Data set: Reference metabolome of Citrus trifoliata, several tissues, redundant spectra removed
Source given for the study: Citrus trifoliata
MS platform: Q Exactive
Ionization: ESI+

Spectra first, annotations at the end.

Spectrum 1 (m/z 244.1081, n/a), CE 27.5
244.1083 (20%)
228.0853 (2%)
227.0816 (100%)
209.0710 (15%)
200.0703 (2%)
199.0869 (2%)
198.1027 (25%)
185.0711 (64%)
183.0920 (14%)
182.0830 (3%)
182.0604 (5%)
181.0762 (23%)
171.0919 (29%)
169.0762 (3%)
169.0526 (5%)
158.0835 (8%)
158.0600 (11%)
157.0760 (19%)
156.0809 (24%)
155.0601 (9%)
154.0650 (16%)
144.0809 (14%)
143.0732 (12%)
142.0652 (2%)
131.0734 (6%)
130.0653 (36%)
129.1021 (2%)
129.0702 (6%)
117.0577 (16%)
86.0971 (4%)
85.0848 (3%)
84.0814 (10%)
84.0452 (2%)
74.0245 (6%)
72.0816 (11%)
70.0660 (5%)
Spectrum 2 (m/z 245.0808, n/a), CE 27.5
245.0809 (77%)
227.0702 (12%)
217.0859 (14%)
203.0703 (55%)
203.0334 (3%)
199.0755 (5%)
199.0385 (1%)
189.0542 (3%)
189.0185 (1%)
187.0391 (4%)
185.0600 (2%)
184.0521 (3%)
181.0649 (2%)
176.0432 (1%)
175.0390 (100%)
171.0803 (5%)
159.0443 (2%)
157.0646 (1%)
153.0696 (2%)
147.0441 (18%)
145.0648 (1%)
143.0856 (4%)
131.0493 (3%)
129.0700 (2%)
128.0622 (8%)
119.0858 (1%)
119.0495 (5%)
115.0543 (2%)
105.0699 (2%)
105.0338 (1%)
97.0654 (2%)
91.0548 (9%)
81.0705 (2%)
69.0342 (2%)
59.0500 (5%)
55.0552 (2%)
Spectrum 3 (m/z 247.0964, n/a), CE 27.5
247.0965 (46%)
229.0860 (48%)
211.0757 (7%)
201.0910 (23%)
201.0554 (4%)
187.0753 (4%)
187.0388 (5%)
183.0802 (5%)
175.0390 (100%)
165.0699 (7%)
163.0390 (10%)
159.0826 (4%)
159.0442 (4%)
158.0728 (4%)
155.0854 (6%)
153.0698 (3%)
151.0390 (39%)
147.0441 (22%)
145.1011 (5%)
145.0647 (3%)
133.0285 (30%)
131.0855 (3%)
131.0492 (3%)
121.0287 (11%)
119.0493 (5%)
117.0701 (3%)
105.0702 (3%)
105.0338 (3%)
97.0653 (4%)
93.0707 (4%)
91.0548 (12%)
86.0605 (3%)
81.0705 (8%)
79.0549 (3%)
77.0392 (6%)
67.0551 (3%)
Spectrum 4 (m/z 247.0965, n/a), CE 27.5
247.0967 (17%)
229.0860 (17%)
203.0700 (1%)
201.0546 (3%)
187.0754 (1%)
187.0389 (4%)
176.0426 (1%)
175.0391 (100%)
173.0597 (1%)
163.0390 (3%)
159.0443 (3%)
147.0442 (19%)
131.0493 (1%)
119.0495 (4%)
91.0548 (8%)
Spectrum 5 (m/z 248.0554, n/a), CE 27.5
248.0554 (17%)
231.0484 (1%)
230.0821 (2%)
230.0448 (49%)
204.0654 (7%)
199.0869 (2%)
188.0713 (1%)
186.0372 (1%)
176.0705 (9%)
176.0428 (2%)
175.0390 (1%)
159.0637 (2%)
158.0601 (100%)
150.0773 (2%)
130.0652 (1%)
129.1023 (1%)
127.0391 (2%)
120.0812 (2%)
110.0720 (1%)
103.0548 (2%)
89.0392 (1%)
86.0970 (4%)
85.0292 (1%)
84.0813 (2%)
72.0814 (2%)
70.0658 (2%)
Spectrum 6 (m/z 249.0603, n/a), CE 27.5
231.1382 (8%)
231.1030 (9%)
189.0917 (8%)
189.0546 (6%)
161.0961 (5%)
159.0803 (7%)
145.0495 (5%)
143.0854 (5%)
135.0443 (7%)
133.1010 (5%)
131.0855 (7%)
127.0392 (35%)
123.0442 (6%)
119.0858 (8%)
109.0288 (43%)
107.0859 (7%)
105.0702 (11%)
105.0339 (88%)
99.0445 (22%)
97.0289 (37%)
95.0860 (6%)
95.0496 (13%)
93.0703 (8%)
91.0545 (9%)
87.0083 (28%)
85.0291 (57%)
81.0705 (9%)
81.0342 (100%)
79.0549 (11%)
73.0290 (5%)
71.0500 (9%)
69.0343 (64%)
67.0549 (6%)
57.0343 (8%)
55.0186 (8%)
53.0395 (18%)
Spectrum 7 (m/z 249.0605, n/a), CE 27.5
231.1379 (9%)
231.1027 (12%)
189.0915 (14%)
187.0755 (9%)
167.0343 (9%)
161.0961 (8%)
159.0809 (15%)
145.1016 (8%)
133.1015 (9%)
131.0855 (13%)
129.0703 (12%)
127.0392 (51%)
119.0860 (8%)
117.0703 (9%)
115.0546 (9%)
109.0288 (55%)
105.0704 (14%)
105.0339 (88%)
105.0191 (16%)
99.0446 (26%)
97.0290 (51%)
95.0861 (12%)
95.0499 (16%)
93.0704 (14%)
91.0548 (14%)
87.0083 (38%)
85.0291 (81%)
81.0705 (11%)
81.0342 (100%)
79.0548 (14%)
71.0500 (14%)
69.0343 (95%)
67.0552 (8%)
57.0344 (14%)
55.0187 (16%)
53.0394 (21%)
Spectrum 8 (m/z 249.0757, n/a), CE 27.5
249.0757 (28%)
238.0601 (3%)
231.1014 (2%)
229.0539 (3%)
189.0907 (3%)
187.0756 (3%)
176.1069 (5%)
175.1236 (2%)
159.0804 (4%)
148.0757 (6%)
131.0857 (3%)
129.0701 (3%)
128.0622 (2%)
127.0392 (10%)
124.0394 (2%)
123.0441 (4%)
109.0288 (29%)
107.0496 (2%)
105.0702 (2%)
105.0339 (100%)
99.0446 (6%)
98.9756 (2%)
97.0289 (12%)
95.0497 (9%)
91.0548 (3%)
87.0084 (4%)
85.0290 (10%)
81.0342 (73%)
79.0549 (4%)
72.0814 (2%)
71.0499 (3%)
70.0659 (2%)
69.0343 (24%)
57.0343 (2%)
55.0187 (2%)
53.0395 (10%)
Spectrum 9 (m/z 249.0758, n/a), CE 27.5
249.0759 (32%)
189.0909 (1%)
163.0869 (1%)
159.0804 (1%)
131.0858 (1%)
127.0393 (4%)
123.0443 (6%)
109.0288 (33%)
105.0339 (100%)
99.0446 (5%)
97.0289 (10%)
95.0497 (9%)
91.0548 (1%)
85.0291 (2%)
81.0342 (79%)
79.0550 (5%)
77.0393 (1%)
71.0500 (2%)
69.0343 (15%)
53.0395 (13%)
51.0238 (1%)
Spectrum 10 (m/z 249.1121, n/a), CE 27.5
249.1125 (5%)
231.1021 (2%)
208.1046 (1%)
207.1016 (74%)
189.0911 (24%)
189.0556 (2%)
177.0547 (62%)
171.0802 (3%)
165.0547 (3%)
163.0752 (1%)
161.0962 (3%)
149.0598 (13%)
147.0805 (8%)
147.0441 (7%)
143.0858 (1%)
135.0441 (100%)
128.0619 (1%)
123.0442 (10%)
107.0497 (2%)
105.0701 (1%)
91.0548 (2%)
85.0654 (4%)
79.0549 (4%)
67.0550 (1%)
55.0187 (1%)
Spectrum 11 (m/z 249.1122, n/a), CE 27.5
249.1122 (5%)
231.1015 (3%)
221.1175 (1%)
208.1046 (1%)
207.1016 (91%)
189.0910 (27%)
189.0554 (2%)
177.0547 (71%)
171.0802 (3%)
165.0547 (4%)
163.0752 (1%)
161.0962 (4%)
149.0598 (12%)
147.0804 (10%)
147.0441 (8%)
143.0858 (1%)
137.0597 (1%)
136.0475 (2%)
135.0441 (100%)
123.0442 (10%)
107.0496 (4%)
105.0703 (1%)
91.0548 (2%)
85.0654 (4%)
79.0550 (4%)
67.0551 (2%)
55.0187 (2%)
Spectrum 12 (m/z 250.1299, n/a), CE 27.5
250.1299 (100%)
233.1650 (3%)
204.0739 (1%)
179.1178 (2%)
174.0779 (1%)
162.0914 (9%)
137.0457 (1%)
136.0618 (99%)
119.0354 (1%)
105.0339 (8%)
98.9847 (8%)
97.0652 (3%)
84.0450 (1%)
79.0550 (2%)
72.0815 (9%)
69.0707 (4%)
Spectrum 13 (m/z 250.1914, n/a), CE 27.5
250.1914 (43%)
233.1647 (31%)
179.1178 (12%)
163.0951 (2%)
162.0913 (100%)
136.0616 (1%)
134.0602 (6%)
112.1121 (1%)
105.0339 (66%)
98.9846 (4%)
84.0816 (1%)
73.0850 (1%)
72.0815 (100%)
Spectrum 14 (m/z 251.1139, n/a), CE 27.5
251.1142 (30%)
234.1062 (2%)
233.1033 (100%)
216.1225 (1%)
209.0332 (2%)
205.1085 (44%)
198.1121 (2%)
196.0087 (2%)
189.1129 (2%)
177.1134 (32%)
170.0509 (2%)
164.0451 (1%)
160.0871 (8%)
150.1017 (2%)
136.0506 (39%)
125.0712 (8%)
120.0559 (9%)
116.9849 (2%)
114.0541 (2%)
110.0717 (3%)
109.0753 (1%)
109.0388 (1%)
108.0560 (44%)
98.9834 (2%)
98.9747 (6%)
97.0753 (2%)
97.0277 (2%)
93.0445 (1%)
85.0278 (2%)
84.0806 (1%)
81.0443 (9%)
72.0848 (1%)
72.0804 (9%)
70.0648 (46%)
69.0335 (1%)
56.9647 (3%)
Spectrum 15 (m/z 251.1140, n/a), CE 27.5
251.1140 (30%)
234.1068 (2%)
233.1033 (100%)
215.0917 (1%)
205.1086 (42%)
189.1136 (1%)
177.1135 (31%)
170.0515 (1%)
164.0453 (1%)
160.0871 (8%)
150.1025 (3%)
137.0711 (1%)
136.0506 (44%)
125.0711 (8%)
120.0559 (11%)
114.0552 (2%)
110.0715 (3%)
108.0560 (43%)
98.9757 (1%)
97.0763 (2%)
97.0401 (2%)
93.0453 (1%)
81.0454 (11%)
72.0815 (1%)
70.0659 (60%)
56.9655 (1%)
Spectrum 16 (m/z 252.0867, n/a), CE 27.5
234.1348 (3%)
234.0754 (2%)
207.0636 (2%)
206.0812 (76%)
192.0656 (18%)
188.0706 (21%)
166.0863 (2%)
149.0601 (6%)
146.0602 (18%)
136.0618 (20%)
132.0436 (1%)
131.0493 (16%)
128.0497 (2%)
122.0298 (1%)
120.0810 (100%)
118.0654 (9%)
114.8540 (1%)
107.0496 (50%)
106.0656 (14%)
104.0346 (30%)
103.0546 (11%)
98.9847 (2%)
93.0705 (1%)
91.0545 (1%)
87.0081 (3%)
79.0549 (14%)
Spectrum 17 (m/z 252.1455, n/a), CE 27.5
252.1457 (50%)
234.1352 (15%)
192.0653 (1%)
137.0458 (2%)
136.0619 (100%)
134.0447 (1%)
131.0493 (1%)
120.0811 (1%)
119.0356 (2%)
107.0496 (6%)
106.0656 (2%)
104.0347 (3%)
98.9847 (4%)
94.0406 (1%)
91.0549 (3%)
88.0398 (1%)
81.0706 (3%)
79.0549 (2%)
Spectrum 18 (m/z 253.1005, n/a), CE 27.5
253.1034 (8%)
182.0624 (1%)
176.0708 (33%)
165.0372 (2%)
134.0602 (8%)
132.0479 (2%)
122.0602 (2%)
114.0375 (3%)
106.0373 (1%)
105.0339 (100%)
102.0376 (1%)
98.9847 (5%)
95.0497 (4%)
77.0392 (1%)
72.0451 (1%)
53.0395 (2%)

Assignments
1 (244.1081): Likely formula C13H13N3O2 ([M+H]+, ion C13H14N3O2+). Class: Indoles and derivatives.
Chance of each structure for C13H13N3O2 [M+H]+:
N#CCn1cc(CC(N)C(=O)O)c2ccccc21 (in silico), p=13%
other, p=87%
Peak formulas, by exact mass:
244.1083 C13H14N3O2+ (precursor)
227.0816 C13H11N2O2+ loss of NH3
209.0710 C13H9N2O+ loss of H2O + NH3
198.1027 C12H12N3+ loss of CH2O2
185.0711 C11H9N2O+ loss of C2H5NO
183.0920 C12H11N2+ loss of CH3NO2
182.0604 C12H8NO+ loss of CH6N2O
181.0762 C12H9N2+ loss of CH5NO2
171.0919 C11H11N2+ loss of C2H3NO2
158.0600 C10H8NO+ loss of C3H6N2O
157.0760 C10H9N2+ loss of C3H5NO2
156.0809 C11H10N+ loss of C2H4N2O2
155.0601 C10H7N2+ loss of C3H7NO2
154.0650 C11H8N+ loss of C2H6N2O2
144.0809 C10H10N+ loss of C3H4N2O2
143.0732 C10H9N+•
130.0653 C9H8N+ loss of C4H6N2O2
129.0702 C10H9+ loss of C3H5N3O2
117.0577 C8H7N+•
84.0814 C5H10N+ loss of C8H4N2O2
74.0245 C2H4NO2+ loss of C11H10N2
70.0660 C4H8N+ loss of C9H6N2O2
2 (245.0808): Level 3: related to the [M+H]+ ion of Khellactone, CC1(C)Oc2ccc3ccc(=O)oc3c2C(O)C1O, with -H2O (-18.0106 Da). Ion formula C14H13O4+. The formula is firmer than the structure.
Peak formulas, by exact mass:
245.0809 C14H13O4+ (precursor)
227.0702 C14H11O3+ loss of H2O
217.0859 C13H13O3+ loss of CO
203.0703 C12H11O3+ loss of C2H2O
199.0755 C13H11O2+ loss of CH2O2
187.0391 C11H7O3+ loss of C3H6O
185.0600 C12H9O2+ loss of C2H4O2
175.0390 C10H7O3+ loss of C4H6O
159.0443 C10H7O2+ loss of C4H6O2
147.0441 C9H7O2+ loss of C5H6O2
131.0493 C9H7O+ loss of C5H6O3
129.0700 C10H9+ loss of C4H4O4
119.0495 C8H7O+ loss of C6H6O3
115.0543 C9H7+ loss of C5H6O4
105.0338 C7H5O+ loss of C7H8O3
91.0548 C7H7+ loss of C7H6O4
59.0500 C3H7O+ loss of C11H6O3
3 (247.0964): The ion is C14H15O4+.
Peak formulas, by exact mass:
247.0965 C14H15O4+ (precursor)
229.0860 C14H13O3+ loss of H2O
211.0757 C14H11O2+ loss of 2 H2O
201.0910 C13H13O2+ loss of CH2O2
187.0388 C11H7O3+ loss of C3H8O
183.0802 C13H11O+ loss of CH2O2 + H2O
175.0390 C10H7O3+ loss of C4H8O
165.0699 C13H9+ loss of CH6O4
163.0390 C9H7O3+ loss of C5H8O
159.0442 C10H7O2+ loss of C4H8O2
155.0854 C12H11+ loss of C2H4O4
151.0390 C8H7O3+ loss of C6H8O
147.0441 C9H7O2+ loss of C5H8O2
145.1011 C11H13+ loss of C3H2O4
133.0285 C8H5O2+ loss of C6H10O2
121.0287 C7H5O2+ loss of C7H10O2
119.0493 C8H7O+ loss of C6H8O3
97.0653 C6H9O+ loss of C8H6O3
91.0548 C7H7+ loss of C7H8O4
81.0705 C6H9+ loss of C8H6O4
77.0392 C6H5+ loss of C8H10O4
4 (247.0965): Likely formula C14H14O4 ([M+H]+, ion C14H15O4+). Class: Coumarins and derivatives.
Chance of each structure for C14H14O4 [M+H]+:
CC1(C)Oc2ccc3ccc(=O)oc3c2CC1O, p=28%
columbianetin, CC(C)(O)C1Cc2c(ccc3ccc(=O)oc23)O1, p=14%
CC1(CO)CCc2c(ccc3ccc(=O)oc23)O1, p=11%
CC(CO)C1Cc2c(ccc3ccc(=O)oc23)O1 (in silico), p=8%
CC1(C)OC1Cc1c(O)ccc2ccc(=O)oc12, p=3%
other, p=36%
Peak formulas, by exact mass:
247.0967 C14H15O4+ (precursor)
229.0860 C14H13O3+ loss of H2O
187.0389 C11H7O3+ loss of C3H8O
175.0391 C10H7O3+ loss of C4H8O
147.0442 C9H7O2+ loss of C5H8O2
91.0548 C7H7+ loss of C7H8O4
5 (248.0554): Likely formula C12H9NO5 ([M+H]+, ion C12H10NO5+). Class: Quinolines and derivatives.
Peak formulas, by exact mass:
248.0554 C12H10NO5+ (precursor)
230.0448 C12H8NO4+ loss of H2O
204.0654 C11H10NO3+ loss of CO2
176.0705 C10H10NO2+ loss of C2O3
158.0601 C10H8NO+ loss of C2H2O4
6 (249.0603): The ion is C9H13O8+.
Chance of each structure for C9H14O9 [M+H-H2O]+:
O=C(O)CC(=O)OCC1OC(O)C(O)C(O)C1O, p=27%
other, p=73%
Peak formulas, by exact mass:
145.0495 C6H9O4+ loss of C3H4O4
135.0443 C8H7O2+ loss of CH6O6
127.0392 C6H7O3+ loss of C3H6O5
123.0442 C7H7O2+ loss of C2H6O6
109.0288 C6H5O2+ loss of C3H8O6
105.0339 C7H5O+ loss of C2H8O7
99.0445 C5H7O2+ loss of C4H6O6
97.0289 C5H5O2+ loss of C4H8O6
95.0496 C6H7O+ loss of C3H6O7
93.0703 C7H9+ loss of C2H4O8
91.0545 C7H7+ loss of C2H6O8
87.0083 C3H3O3+ loss of C6H10O5
85.0291 C4H5O2+ loss of C5H8O6
81.0705 C6H9+ loss of C3H4O8
81.0342 C5H5O+ loss of C4H8O7
79.0549 C6H7+ loss of C3H6O8
73.0290 C3H5O2+ loss of C6H8O6
71.0500 C4H7O+ loss of C5H6O7
69.0343 C4H5O+ loss of C5H8O7
67.0549 C5H7+ loss of C4H6O8
57.0343 C3H5O+ loss of C6H8O7
55.0186 C3H3O+ loss of C6H10O7
53.0395 C4H5+ loss of C5H8O8
7 (249.0605): The ion is C9H13O8+.
Chance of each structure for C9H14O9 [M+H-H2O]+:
O=C(O)CC(=O)OCC1OC(O)C(O)C(O)C1O, p=27%
other, p=73%
Peak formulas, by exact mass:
167.0343 C8H7O4+ loss of CH6O4
127.0392 C6H7O3+ loss of C3H6O5
109.0288 C6H5O2+ loss of C3H8O6
105.0339 C7H5O+ loss of C2H8O7
105.0191 C3H5O4+ loss of C6H8O4
99.0446 C5H7O2+ loss of C4H6O6
97.0290 C5H5O2+ loss of C4H8O6
95.0499 C6H7O+ loss of C3H6O7
93.0704 C7H9+ loss of C2H4O8
91.0548 C7H7+ loss of C2H6O8
87.0083 C3H3O3+ loss of C6H10O5
85.0291 C4H5O2+ loss of C5H8O6
81.0705 C6H9+ loss of C3H4O8
81.0342 C5H5O+ loss of C4H8O7
79.0548 C6H7+ loss of C3H6O8
71.0500 C4H7O+ loss of C5H6O7
69.0343 C4H5O+ loss of C5H8O7
67.0552 C5H7+ loss of C4H6O8
57.0344 C3H5O+ loss of C6H8O7
55.0187 C3H3O+ loss of C6H10O7
53.0394 C4H5+ loss of C5H8O8
8 (249.0757): The ion is C13H13O5+.
Chance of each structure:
vacciniin, O=C(OCC1OC(O)C(O)C(O)C1O)c1ccccc1 as [M+H-2H2O]+, p=9%
O=C(OC1COC2C(O)C(O)OC12)c1ccccc1 as [M+H-H2O]+, p=8%
O=C(OC1C(O)C2COC(O2)C1O)c1ccccc1 as [M+H-H2O]+, p=7%
O=C(OC1COC2C(=O)COC12)c1ccccc1 as [M+H]+, p=5%
other, p=71%
Peak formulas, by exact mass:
249.0757 C13H13O5+ (precursor)
127.0392 C6H7O3+ loss of C7H6O2
123.0441 C7H7O2+ loss of C6H6O3
109.0288 C6H5O2+ loss of C7H8O3
105.0339 C7H5O+ loss of C6H8O4
99.0446 C5H7O2+ loss of C8H6O3
97.0289 C5H5O2+ loss of C8H8O3
95.0497 C6H7O+ loss of C7H6O4
85.0290 C4H5O2+ loss of C9H8O3
81.0342 C5H5O+ loss of C8H8O4
79.0549 C6H7+ loss of C7H6O5
69.0343 C4H5O+ loss of C9H8O4
53.0395 C4H5+ loss of C9H8O5
9 (249.0758): The ion is C13H13O5+.
Chance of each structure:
vacciniin, O=C(OCC1OC(O)C(O)C(O)C1O)c1ccccc1 as [M+H-2H2O]+, p=9%
O=C(OC1COC2C(O)C(O)OC12)c1ccccc1 as [M+H-H2O]+, p=8%
O=C(OC1C(O)C2COC(O2)C1O)c1ccccc1 as [M+H-H2O]+, p=7%
O=C(OC1COC2C(=O)COC12)c1ccccc1 as [M+H]+, p=5%
other, p=71%
Peak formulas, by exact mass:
249.0759 C13H13O5+ (precursor)
127.0393 C6H7O3+ loss of C7H6O2
123.0443 C7H7O2+ loss of C6H6O3
109.0288 C6H5O2+ loss of C7H8O3
105.0339 C7H5O+ loss of C6H8O4
99.0446 C5H7O2+ loss of C8H6O3
97.0289 C5H5O2+ loss of C8H8O3
95.0497 C6H7O+ loss of C7H6O4
81.0342 C5H5O+ loss of C8H8O4
79.0550 C6H7+ loss of C7H6O5
69.0343 C4H5O+ loss of C9H8O4
53.0395 C4H5+ loss of C9H8O5
10 (249.1121): The ion is C14H17O4+.
Peak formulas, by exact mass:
249.1125 C14H17O4+ (precursor)
207.1016 C12H15O3+ loss of C2H2O
189.0911 C12H13O2+ loss of C2H4O2
177.0547 C10H9O3+ loss of C4H8O
149.0598 C9H9O2+ loss of C5H8O2
147.0805 C10H11O+ loss of C4H6O3
147.0441 C9H7O2+ loss of C5H10O2
135.0441 C8H7O2+ loss of C6H10O2
123.0442 C7H7O2+ loss of C7H10O2
79.0549 C6H7+ loss of C8H10O4
11 (249.1122): The ion is C14H17O4+.
Peak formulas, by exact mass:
249.1122 C14H17O4+ (precursor)
207.1016 C12H15O3+ loss of C2H2O
189.0910 C12H13O2+ loss of C2H4O2
177.0547 C10H9O3+ loss of C4H8O
149.0598 C9H9O2+ loss of C5H8O2
147.0804 C10H11O+ loss of C4H6O3
147.0441 C9H7O2+ loss of C5H10O2
135.0441 C8H7O2+ loss of C6H10O2
123.0442 C7H7O2+ loss of C7H10O2
12 (250.1299): Likely formula C11H15N5O2 ([M+H]+, ion C11H16N5O2+).
Peak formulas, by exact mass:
250.1299 C11H16N5O2+ (precursor)
136.0618 C5H6N5+ loss of C6H10O2
105.0339 C7H5O+ loss of C4H11N5O
72.0815 C4H10N+ loss of C7H6N4O2
13 (250.1914): Likely formula C14H23N3O ([M+H]+, ion C14H24N3O+). Class: Benzene and substituted derivatives.
Chance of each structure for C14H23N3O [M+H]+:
N-[3-(4-aminobutylamino)propyl]benzamide, NCCCCNCCCNC(=O)c1ccccc1 (in silico), p=17%
N-[4-(3-aminopropylamino)butyl]benzamide, NCCCNCCCCNC(=O)c1ccccc1, p=3%
other, p=80%
Peak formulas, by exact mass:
250.1914 C14H24N3O+ (precursor)
233.1647 C14H21N2O+ loss of NH3
179.1178 C10H15N2O+ loss of C4H9N
162.0913 C10H12NO+ loss of C4H12N2
134.0602 C8H8NO+ loss of C6H16N2
105.0339 C7H5O+ loss of C7H19N3
72.0815 C4H10N+ loss of C10H14N2O
14 (251.1139): Likely formula C11H14N4O3 ([M+H]+, ion C11H15N4O3+). Class: Carboxylic acids and derivatives.
Peak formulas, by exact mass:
251.1142 C11H15N4O3+ (precursor)
233.1033 C11H13N4O2+ loss of H2O
205.1085 C10H13N4O+ loss of CH2O2
160.0871 C9H10N3+ loss of C2H5NO3
136.0506 C6H6N3O+ loss of C5H9NO2
125.0712 C6H9N2O+ loss of C5H6N2O2
120.0559 C6H6N3+ loss of C5H9NO3
108.0560 C5H6N3+ loss of C6H9NO3
81.0443 C4H5N2+ loss of C7H10N2O3
72.0804 C4H10N+ loss of C7H5N3O3
70.0648 C4H8N+ loss of C7H7N3O3
15 (251.1140): Likely formula C11H14N4O3 ([M+H]+, ion C11H15N4O3+). Class: Carboxylic acids and derivatives.
Peak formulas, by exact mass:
251.1140 C11H15N4O3+ (precursor)
233.1033 C11H13N4O2+ loss of H2O
205.1086 C10H13N4O+ loss of CH2O2
160.0871 C9H10N3+ loss of C2H5NO3
136.0506 C6H6N3O+ loss of C5H9NO2
125.0711 C6H9N2O+ loss of C5H6N2O2
120.0559 C6H6N3+ loss of C5H9NO3
108.0560 C5H6N3+ loss of C6H9NO3
81.0454 C4H5N2+ loss of C7H10N2O3
70.0659 C4H8N+ loss of C7H7N3O3
16 (252.0867): Likely formula C12H13NO5 ([M+H]+, ion C12H14NO5+).
Chance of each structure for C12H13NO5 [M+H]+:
n-carboxyacetyl-d-phenylalanine, O=C(O)CC(=O)NC(Cc1ccccc1)C(=O)O, p=34%
other, p=66%
Peak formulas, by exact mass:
206.0812 C11H12NO3+ loss of CH2O2
192.0656 C10H10NO3+ loss of C2H4O2
188.0706 C11H10NO2+ loss of CH2O2 + H2O
149.0601 C9H9O2+ loss of C3H5NO3
146.0602 C9H8NO+ loss of C3H6O4
131.0493 C9H7O+ loss of C3H7NO4
120.0810 C8H10N+ loss of C4H4O5
118.0654 C8H8N+ loss of C4H6O5
107.0496 C7H7O+ loss of C5H7NO4
106.0656 C7H8N+ loss of C5H6O5
104.0346 C3H6NO3+ loss of C9H8O2
103.0546 C8H7+ loss of C4H7NO5
79.0549 C6H7+ loss of C6H7NO5
17 (252.1455): Likely formula C11H17N5O2 ([M+H]+, ion C11H18N5O2+). Class: Imidazopyrimidines.
Peak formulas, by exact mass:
252.1457 C11H18N5O2+ (precursor)
234.1352 C11H16N5O+ loss of H2O
136.0619 C5H6N5+ loss of C6H12O2
107.0496 C7H7O+ loss of C4H11N5O
18 (253.1005): Likely formula C12H16N2O2S ([M+H]+, ion C12H17N2O2S+). Class: Benzene and substituted derivatives.
Chance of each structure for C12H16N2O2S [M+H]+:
N-[3-oxo-3-(2-sulfanylethylamino)propyl]benzamide, O=C(CCNC(=O)c1ccccc1)NCCS, p=34%
CNC(=O)C(CSC)NC(=O)c1ccccc1, p=5%
other, p=61%
Peak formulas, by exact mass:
253.1034 C12H17N2O2S+ (precursor)
176.0708 C10H10NO2+ loss of C2H7NS
134.0602 C8H8NO+ loss of C4H9NOS
105.0339 C7H5O+ loss of C5H12N2OS
95.0497 C6H7O+ loss of C6H10N2OS
